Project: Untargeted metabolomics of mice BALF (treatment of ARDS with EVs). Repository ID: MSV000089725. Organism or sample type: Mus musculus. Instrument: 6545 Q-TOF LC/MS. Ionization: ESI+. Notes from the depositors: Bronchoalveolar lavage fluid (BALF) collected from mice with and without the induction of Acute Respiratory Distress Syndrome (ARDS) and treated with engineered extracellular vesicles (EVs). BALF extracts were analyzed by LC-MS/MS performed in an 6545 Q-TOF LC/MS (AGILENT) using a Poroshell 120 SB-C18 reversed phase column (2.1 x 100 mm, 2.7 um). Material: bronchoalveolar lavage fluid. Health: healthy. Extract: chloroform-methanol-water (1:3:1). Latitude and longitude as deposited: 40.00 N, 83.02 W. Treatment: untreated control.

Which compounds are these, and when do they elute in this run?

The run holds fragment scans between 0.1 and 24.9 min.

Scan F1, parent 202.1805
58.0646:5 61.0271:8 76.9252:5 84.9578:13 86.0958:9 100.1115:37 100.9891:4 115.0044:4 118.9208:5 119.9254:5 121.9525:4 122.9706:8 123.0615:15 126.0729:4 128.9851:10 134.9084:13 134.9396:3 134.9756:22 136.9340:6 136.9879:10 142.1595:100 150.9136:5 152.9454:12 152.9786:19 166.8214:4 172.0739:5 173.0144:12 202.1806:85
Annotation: Composition C11H24NO2+; not identified further. Class: Carboxylic acids and derivatives. (p = 0.98). Observed at 6.3 min.
Assigned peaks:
- m/z 202.1806 C11H24NO2+ (precursor)
- m/z 142.1595 C9H20N+
- m/z 100.1115 C6H14N+
- m/z 86.0958 C5H12N+
- m/z 58.0646 C3H8N+

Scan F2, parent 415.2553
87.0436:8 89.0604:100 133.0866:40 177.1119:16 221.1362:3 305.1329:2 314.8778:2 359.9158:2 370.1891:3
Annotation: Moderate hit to Nonaethylene glycol, OCCOCCOCCOCCOCCOCCOCCOCCOCCO; C18H38O10 as [M+H]+. The formula is firmer than the structure. Observed at 8.0 min.
Assigned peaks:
- m/z 177.1119 C8H17O4+
- m/z 133.0866 C6H13O3+
- m/z 89.0604 C4H9O2+
- m/z 87.0436 C4H7O2+

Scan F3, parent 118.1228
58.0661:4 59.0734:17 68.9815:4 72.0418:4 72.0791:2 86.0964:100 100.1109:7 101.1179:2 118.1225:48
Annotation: Composition C6H16NO+; not identified further. (p = 1.00). Observed at 2.5 min.
Candidates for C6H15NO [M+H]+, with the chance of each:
- N,N-diethylethanamine oxide, CC[N+]([O-])(CC)CC 0.11
- other 0.89
Assigned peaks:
- m/z 118.1225 C6H16NO+ (precursor)
- m/z 86.0964 C5H12N+

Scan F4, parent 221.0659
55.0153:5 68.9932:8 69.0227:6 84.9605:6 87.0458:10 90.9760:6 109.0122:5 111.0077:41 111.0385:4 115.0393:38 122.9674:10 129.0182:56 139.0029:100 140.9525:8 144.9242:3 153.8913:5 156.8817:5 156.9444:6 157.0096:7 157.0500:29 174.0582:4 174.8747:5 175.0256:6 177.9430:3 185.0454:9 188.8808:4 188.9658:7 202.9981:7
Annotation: Likely formula C8H12O7 ([M+H]+, ion C8H13O7+). (p = 0.94). Observed at 5.6 min.
Candidates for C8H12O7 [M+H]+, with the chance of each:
- 2-(2-ethoxy-2-oxoethyl)-2-hydroxybutanedioic acid, CCOC(=O)CC(O)(CC(=O)O)C(=O)O 0.45
- Citronensauredimethylester, COC(=O)CC(O)(CC(=O)OC)C(=O)O 0.03
- 2-acetyloxy-4-ethoxy-2-hydroxy-4-oxobutanoic acid, CCOC(=O)CC(O)(OC(C)=O)C(=O)O 0.03
- other 0.49
Assigned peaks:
- m/z 185.0454 C8H9O5+
- m/z 157.0500 C7H9O4+
- m/z 129.0182 C5H5O4+
- m/z 115.0393 C5H7O3+
- m/z 111.0077 C5H3O3+

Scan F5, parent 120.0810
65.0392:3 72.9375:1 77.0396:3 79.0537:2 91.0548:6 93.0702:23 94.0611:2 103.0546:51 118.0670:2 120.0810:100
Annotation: Composition C8H10N+; not identified further. (p = 1.00). Observed at 4.1 min.
Assigned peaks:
- m/z 120.0810 C8H10N+ (precursor)
- m/z 103.0546 C8H7+
- m/z 93.0702 C7H9+
- m/z 91.0548 C7H7+
- m/z 77.0396 C6H5+
- m/z 65.0392 C5H5+

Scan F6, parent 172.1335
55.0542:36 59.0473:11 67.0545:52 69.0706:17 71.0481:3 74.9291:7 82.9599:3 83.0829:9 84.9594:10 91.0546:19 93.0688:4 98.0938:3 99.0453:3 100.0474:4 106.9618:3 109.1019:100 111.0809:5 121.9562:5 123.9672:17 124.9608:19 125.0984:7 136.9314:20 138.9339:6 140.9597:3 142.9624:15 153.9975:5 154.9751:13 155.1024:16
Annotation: Composition C9H18NO2+; not identified further. (p = 1.00). Observed at 8.6 min.
Assigned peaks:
- m/z 111.0809 C7H11O+
- m/z 109.1019 C8H13+
- m/z 91.0546 C7H7+
- m/z 69.0706 C5H9+
- m/z 67.0545 C5H7+
- m/z 55.0542 C4H7+

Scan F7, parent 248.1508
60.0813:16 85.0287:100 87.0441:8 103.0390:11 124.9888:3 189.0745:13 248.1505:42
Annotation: Fragments are those of a acylcarnitine. Mass fits CAR 4:0;O, C11H21NO5, as [M+H]+. Observed at 2.4 min.
Assigned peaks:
- m/z 248.1505 C11H22NO5+ (precursor)
- m/z 103.0390 C4H7O3+
- m/z 87.0441 C4H7O2+
- m/z 85.0287 C4H5O2+
- m/z 60.0813 C3H10N+

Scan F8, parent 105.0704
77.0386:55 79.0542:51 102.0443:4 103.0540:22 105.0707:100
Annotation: Composition C8H9+; not identified further. (p = 1.00). Observed at 13.3 min.
Assigned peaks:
- m/z 105.0707 C8H9+ (precursor)
- m/z 79.0542 C6H7+
- m/z 77.0386 C6H5+

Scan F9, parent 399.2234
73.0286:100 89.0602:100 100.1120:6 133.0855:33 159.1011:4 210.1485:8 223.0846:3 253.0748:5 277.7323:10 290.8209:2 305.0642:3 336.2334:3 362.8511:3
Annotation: Likely formula C17H34O10 ([M+H]+, ion C17H35O10+). (p = 0.90). Observed at 8.3 min.
Candidates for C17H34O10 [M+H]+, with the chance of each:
- O=COCCOCCOCCOCCOCCOCCOCCOCCO (in silico) 0.17
- O=C(O)CCOCCOCCOCCOCCOCCOCCOCCO 0.15
- other 0.68
Assigned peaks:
- m/z 133.0855 C6H13O3+
- m/z 89.0602 C4H9O2+
- m/z 73.0286 C3H5O2+

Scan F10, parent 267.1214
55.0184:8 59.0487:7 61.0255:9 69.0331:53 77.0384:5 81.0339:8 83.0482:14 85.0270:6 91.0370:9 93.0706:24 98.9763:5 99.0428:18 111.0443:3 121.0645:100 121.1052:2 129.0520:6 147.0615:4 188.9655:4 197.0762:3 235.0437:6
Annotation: Composition C14H19O5+; not identified further. (p = 1.00). Observed at 13.3 min.
Candidates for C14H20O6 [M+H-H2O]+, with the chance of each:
- Cc1ccc(C2OC(CO)C(O)C(C(O)CO)O2)cc1 0.06
- Cc1ccc(C2OCC(O)C(C(O)C(O)CO)O2)cc1 0.06
- other 0.88
Assigned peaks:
- m/z 121.0645 C8H9O+
- m/z 93.0706 C7H9+
- m/z 81.0339 C5H5O+
- m/z 77.0384 C6H5+
- m/z 69.0331 C4H5O+
- m/z 59.0487 C3H7O+
- m/z 55.0184 C3H3O+

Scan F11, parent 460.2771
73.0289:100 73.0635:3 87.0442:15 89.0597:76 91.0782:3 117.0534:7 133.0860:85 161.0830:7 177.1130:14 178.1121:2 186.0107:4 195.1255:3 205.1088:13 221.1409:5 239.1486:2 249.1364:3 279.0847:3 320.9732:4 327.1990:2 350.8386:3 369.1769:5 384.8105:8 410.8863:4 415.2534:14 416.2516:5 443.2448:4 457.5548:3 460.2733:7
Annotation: Likely formula C19H38O11 ([M+NH4]+, ion C19H42NO11+). (p = 0.94). Observed at 8.7 min.
Candidates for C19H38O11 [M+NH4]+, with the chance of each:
- O=COCCOCCOCCOCCOCCOCCOCCOCCOCCO (in silico) 0.21
- other 0.79
Assigned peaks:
- m/z 460.2733 C19H42NO11+ (precursor)
- m/z 416.2516 C17H38NO10+
- m/z 415.2534 C18H39O10+
- m/z 177.1130 C8H17O4+
- m/z 133.0860 C6H13O3+
- m/z 89.0597 C4H9O2+
- m/z 87.0442 C4H7O2+
- m/z 73.0289 C3H5O2+

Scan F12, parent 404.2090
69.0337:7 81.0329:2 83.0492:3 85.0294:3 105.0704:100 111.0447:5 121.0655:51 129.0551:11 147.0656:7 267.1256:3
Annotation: Likely formula C22H26O6 ([M+NH4]+, ion C22H30NO6+). (p = 0.98). Observed at 13.3 min.
Candidates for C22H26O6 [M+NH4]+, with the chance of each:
- Cc1ccc(C2OC3COC(c4ccc(C)cc4)OC3C(C(O)CO)O2)cc1 0.38
- Cc1ccc(C2OCC(C(O)C(O)C3COC(c4ccc(C)cc4)O3)O2)cc1 0.09
- Cc1ccccc1C1OC2COC(c3ccccc3C)OC2C(C(O)CO)O1 0.04
- Cc1ccc(C2OCC(C3OC(c4ccc(C)cc4)OC3C(O)CO)O2)cc1 0.03
- other 0.46
Assigned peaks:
- m/z 147.0656 C6H11O4+
- m/z 129.0551 C6H9O3+
- m/z 121.0655 C8H9O+
- m/z 111.0447 C6H7O2+
- m/z 105.0704 C8H9+
- m/z 69.0337 C4H5O+

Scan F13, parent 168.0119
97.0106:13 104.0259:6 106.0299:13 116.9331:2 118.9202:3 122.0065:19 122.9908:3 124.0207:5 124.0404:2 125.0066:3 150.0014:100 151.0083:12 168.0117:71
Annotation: Likely formula C7H5NO2S ([M+H]+, ion C7H6NO2S+). (p = 0.86). Observed at 5.7 min.
Assigned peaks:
- m/z 168.0117 C7H6NO2S+ (precursor)
- m/z 151.0083 C7H5NOS+•
- m/z 150.0014 C7H4NOS+
- m/z 122.0065 C6H4NS+
- m/z 97.0106 C5H5S+

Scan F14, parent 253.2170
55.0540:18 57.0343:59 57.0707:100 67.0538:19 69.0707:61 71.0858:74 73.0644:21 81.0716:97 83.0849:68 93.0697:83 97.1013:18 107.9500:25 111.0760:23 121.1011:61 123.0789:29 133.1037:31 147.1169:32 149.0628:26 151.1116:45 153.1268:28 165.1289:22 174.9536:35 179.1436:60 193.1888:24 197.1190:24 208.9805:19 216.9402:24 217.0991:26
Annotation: Composition C16H29O2+; not identified further. (p = 0.98). Observed at 14.3 min.
Assigned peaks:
- m/z 179.1436 C12H19O+
- m/z 153.1268 C10H17O+
- m/z 151.1116 C10H15O+
- m/z 121.1011 C9H13+
- m/z 97.1013 C7H13+
- m/z 93.0697 C7H9+
- m/z 83.0849 C6H11+
- m/z 73.0644 C4H9O+
- m/z 71.0858 C5H11+
- m/z 69.0707 C5H9+
- m/z 67.0538 C5H7+
- m/z 57.0707 C4H9+
- m/z 57.0343 C3H5O+
- m/z 55.0540 C4H7+

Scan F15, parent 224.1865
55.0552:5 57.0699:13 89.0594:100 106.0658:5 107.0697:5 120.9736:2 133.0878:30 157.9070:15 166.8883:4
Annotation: [M+NH4]+ of C10H22O4: Triethylene glycol monobutyl ether, CCCCOCCOCCOCCO. Class: Organooxygen compounds. (p = 0.92). Observed at 10.5 min.
Candidates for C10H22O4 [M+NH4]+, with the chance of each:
- Triethylene glycol monobutyl ether, CCCCOCCOCCOCCO 0.92
- other 0.08
Assigned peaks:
- m/z 107.0697 C4H11O3+
- m/z 89.0594 C4H9O2+
- m/z 57.0699 C4H9+
- m/z 55.0552 C4H7+

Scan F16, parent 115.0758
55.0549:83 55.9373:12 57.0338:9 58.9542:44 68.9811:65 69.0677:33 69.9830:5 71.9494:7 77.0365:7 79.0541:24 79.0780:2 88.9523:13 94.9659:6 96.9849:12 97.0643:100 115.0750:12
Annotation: Likely formula C6H10O2 ([M+H]+, ion C6H11O2+). (p = 0.91). Observed at 4.7 min.
Candidates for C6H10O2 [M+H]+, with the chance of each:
- Gamma-Caprolactone, CCC1CCC(=O)O1 0.19
- 5-Hexanolide, CC1CCCC(=O)O1 0.12
- 2-methyl-4-oxopentanal, CC(=O)CC(C)C=O 0.04
- other 0.65
Assigned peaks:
- m/z 115.0750 C6H11O2+ (precursor)
- m/z 97.0643 C6H9O+
- m/z 79.0541 C6H7+
- m/z 57.0338 C3H5O+
- m/z 55.0549 C4H7+
